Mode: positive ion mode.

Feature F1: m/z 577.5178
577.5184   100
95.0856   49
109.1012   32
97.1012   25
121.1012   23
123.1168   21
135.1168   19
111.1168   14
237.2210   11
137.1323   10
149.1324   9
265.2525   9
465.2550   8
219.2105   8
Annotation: C37H69O4+; most likely C37H70O5 as [M+H-H2O]+. No structure assigned. Estimated probability 0.93. RT 3105 s.
Assigned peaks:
577.5184 C37H69O4+ precursor
265.2525 C18H33O+
237.2210 C16H29O+
219.2105 C16H27+
149.1324 C11H17+
137.1323 C10H17+
135.1168 C10H15+
123.1168 C9H15+
121.1012 C9H13+
111.1168 C8H15+
109.1012 C8H13+
97.1012 C7H13+
95.0856 C7H11+

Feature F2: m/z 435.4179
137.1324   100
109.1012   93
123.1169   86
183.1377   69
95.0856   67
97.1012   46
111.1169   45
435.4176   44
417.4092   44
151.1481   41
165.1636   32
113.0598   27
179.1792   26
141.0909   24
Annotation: Composition C29H55O2+; not identified further. Estimated probability 0.93. RT 3181 s.
Assigned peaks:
435.4176 C29H55O2+ precursor
417.4092 C29H53O+
183.1377 C11H19O2+
179.1792 C13H23+
165.1636 C12H21+
151.1481 C11H19+
141.0909 C8H13O2+
137.1324 C10H17+
123.1169 C9H15+
113.0598 C6H9O2+
111.1169 C8H15+
109.1012 C8H13+
97.1012 C7H13+
95.0856 C7H11+

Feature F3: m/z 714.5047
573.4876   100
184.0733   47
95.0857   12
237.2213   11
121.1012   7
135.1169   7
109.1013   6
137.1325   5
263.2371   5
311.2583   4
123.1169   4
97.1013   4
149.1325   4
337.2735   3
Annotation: Composition C39H73NO8P+; not identified further. Estimated probability 0.99. RT 3101 s.
Assigned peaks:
573.4876 C37H65O4+
311.2583 C19H35O3+
263.2371 C18H31O+
237.2213 C16H29O+
184.0733 C5H15NO4P+
137.1325 C10H17+
135.1169 C10H15+
123.1169 C9H15+
121.1012 C9H13+
109.1013 C8H13+
95.0857 C7H11+

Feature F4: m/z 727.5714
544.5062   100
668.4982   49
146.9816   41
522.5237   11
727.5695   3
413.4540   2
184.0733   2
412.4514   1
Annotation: C39H81N2NaO6P+; most likely C39H81N2O6P as [M+Na]+. No structure assigned. Class: Sphingolipids. Estimated probability 0.94. RT 3196 s.
Assigned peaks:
727.5695 C39H81N2NaO6P+ precursor
668.4982 C36H72NNaO6P+
522.5237 C34H68NO2+
146.9816 C2H5NaO4P+

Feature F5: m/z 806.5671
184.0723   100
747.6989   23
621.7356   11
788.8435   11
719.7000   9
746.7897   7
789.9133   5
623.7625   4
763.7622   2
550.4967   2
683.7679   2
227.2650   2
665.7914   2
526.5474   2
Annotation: Fragments are those of a phosphatidylcholine. Mass fits PC 38:6, C46H80NO8P, as [M+H]+. RT 3140 s.
Assigned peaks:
184.0723 C5H15NO4P+

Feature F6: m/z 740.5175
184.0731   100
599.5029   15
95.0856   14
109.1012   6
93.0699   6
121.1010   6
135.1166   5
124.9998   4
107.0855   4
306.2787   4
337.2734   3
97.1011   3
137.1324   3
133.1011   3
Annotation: Composition C41H75NO8P+; not identified further. Class: Glycerophospholipids. Estimated probability 1.00. RT 3182 s.
Assigned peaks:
599.5029 C39H67O4+
184.0731 C5H15NO4P+
135.1166 C10H15+
121.1010 C9H13+
109.1012 C8H13+
95.0856 C7H11+
93.0699 C7H9+

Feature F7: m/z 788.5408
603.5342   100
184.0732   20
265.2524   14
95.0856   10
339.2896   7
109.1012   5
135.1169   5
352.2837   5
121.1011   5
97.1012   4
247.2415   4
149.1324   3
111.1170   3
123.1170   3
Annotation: Fragments are those of a phosphatidylserine. Mass fits PS 36:2, C42H78NO10P, as [M+H]+. Only the total of carbons and double bonds is known. RT 3126 s.
Assigned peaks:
603.5342 C39H71O4+
352.2837 C21H38NO3+
339.2896 C21H39O3+
265.2524 C18H33O+
135.1169 C10H15+
121.1011 C9H13+
109.1012 C8H13+
97.1012 C7H13+
95.0856 C7H11+

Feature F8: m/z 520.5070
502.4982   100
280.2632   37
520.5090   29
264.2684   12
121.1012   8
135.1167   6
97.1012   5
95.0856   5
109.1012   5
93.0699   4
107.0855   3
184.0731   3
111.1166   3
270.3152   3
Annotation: Composition C34H66NO2+; not identified further. Class: Sphingolipids. Estimated probability 1.00. RT 3148 s.
Assigned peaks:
520.5090 C34H66NO2+ precursor
502.4982 C34H64NO+
280.2632 C18H34NO+
264.2684 C18H34N+
135.1167 C10H15+
121.1012 C9H13+
109.1012 C8H13+
97.1012 C7H13+
95.0856 C7H11+

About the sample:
Source: Homo sapiens
MS platform: LTQ Orbitrap Velos
Run details: material: primary human airway epithelial cells; treatment: icMERS-CoV infection; time: 24 h; method: lipidomics LC-MS/MS positive mode, HSS T3 column, LTQ Orbitrap Velos
Data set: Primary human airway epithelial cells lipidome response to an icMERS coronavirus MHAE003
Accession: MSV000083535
